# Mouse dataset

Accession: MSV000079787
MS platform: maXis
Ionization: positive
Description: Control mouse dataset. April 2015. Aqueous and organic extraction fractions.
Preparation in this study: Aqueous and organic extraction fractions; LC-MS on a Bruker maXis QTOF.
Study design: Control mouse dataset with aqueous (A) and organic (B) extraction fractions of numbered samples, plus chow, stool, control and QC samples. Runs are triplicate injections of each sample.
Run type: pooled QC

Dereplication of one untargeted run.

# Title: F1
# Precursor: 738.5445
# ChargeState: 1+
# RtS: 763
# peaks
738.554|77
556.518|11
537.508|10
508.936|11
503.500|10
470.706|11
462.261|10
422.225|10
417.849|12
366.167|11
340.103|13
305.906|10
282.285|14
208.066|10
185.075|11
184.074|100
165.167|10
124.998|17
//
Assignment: Level 3: PC O-34:5 | C42H76NO7P | [M+H]+. Only the total of carbons and double bonds is known.
Peak assignments: 184.074 C5H15NO4P+ | 366.167 C15H29NO7P+ | 462.261 C22H41NO7P+

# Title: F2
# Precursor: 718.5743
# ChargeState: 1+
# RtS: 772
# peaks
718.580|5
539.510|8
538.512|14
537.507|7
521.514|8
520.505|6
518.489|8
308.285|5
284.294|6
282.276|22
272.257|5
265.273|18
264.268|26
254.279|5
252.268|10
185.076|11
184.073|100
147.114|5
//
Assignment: ether phosphatidylcholine; PC O-32:1; C40H80NO7P; [M+H]+. Sum composition; the individual chains are not resolved.
Peak assignments: 184.073 C5H15NO4P+ | 252.268 C17H34N+ | 264.268 C18H34N+ | 272.257 C16H34NO2+ | 284.294 C18H38NO+ | 537.507 C38H65O+ (loss of C2H16NO6P) | 718.580 C40H81NO7P+ precursor

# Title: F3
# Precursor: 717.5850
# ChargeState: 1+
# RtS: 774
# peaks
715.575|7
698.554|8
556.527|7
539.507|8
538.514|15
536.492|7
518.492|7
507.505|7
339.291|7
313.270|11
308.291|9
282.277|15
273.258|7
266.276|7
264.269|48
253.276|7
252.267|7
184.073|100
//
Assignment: [M+H]+ of SM 35:1;O2, C40H81N2O6P (rule-based lipid annotation). Sum composition; the individual chains are not resolved.
Peak assignments: 184.073 C5H15NO4P+ | 252.267 C17H34N+ | 264.269 C18H34N+ | 273.258 C20H33+ | 282.277 C18H36NO+ | 518.492 C34H64NO2+ (loss of C6H18NO4P)

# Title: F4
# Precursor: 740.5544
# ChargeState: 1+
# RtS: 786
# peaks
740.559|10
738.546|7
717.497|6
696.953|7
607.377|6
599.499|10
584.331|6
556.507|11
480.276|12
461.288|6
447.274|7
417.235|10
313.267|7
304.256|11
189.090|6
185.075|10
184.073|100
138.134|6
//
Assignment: Level 3: PC O-34:4 | C42H78NO7P | [M+H]+.
Peak assignments: 184.073 C5H15NO4P+ | 189.090 C12H13O2+ | 556.507 C37H66NO2+ (loss of C5H13O5P) | 740.559 C42H79NO7P+ precursor

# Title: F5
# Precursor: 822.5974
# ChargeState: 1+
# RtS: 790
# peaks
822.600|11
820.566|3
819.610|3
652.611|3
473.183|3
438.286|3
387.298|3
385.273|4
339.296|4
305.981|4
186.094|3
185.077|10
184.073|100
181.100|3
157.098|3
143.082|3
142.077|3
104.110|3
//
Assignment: Ion formula C47H85NO8P+; adduct and structure open. Likely class: Glycerophospholipids. Confidence 0.98.
Peak assignments: 184.073 C5H15NO4P+ | 822.600 C47H85NO8P+ precursor

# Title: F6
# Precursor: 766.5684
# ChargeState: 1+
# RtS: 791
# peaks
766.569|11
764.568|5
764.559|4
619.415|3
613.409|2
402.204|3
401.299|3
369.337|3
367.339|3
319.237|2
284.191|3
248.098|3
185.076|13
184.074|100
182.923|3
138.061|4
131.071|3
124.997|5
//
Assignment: Lipid: PC O-36:5 (C44H80NO7P, [M+H]+). Sum composition; the individual chains are not resolved.
Peak assignments: 184.074 C5H15NO4P+ | 766.569 C44H81NO7P+ precursor

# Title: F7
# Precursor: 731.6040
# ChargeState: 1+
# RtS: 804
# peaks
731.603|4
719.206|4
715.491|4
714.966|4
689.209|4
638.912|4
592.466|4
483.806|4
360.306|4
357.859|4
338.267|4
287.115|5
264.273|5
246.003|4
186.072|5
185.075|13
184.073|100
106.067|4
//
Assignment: Fragments are those of a sphingomyelin. Mass fits SM 36:1;O2, C41H83N2O6P, as [M+H]+. Only the total of carbons and double bonds is known.
Peak assignments: 184.073 C5H15NO4P+ | 287.115 C12H20N2O4P+ | 731.603 C41H84N2O6P+ precursor

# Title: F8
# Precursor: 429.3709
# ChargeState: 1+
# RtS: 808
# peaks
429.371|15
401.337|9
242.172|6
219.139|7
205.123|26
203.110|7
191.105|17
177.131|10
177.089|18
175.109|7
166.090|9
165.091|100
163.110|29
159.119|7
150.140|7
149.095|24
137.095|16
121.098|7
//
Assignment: Ion formula C29H49O2+; adduct and structure open. Confidence 0.97.
Peak assignments: 137.095 C9H13O+ | 149.095 C10H13O+ | 165.091 C10H13O2+ | 205.123 C13H17O2+ | 219.139 C14H19O2+ | 429.371 C29H49O2+ precursor

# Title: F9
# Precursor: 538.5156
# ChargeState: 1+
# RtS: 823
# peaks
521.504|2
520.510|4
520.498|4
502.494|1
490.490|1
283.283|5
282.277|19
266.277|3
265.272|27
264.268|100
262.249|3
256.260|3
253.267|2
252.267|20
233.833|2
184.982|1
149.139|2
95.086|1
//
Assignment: ceramide; Cer 18:1;O2/16:0; C34H67NO3; [M+H]+. Double-bond positions are not determined.
Peak assignments: 252.267 C17H34N+ | 264.268 C18H34N+ | 282.277 C18H36NO+ | 520.510 C34H66NO2+ (loss of H2O)

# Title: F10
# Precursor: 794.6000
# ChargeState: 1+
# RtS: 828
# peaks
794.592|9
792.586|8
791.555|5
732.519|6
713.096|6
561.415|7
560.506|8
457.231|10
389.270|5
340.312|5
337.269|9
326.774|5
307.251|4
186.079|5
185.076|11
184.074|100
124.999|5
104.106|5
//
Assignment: ether phosphatidylcholine; PC O-38:5; C46H84NO7P; [M+H]+. Sum composition; the individual chains are not resolved.
Peak assignments: 104.106 C5H14NO+ | 124.999 C2H6O4P+ | 184.074 C5H15NO4P+ | 389.270 C24H37O4+ | 560.506 C36H66NO3+
